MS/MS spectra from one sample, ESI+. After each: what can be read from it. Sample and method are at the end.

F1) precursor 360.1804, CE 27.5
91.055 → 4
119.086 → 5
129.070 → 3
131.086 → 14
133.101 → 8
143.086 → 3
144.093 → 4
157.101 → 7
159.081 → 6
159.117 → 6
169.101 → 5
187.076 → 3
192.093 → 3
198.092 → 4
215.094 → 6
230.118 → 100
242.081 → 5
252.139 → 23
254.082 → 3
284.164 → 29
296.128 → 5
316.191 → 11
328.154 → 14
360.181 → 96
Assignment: Assigned ions: 284.164 C18H22NO2+, 230.118 C14H16NO2+. The ion is C20H26NO5+. Estimated probability 1.00.

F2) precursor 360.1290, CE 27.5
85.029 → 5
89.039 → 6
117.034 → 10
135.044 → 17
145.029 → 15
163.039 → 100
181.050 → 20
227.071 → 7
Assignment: Peaks explained: 181.050 C9H9O4+, 163.039 C9H7O3+. Glucocaffeic acid, O=C(O)C=Cc1ccc(OC2OC(CO)C(O)C(O)C2O)c(O)c1 or a close isomer (C15H18O9, [M+NH4]+). Likely class: Organooxygen compounds. Estimated probability 0.91.
Candidates for C15H18O9 [M+NH4]+, with the chance of each: Glucocaffeic acid, O=C(O)C=Cc1ccc(OC2OC(CO)C(O)C(O)C2O)c(O)c1: 22%; Caffeic acid 3-glucoside, O=C(O)C=Cc1ccc(O)c(OC2OC(CO)C(O)C(O)C2O)c1: 21%; Caffeic acid hexoside, O=C(C=Cc1ccc(O)c(O)c1)OC1OC(CO)C(O)C(O)C1O: 11%; not listed: 46%

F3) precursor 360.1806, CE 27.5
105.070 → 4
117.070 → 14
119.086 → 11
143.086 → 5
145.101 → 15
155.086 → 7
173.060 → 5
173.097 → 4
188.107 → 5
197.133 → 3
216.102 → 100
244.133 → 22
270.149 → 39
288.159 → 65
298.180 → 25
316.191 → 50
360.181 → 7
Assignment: The ion is C20H26NO5+. Likely class: Benzene and substituted derivatives. Estimated probability 0.99.

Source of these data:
Organism listed for the study: Adiantum capillus-veneris
Mass spectrometer: Q Exactive
Study: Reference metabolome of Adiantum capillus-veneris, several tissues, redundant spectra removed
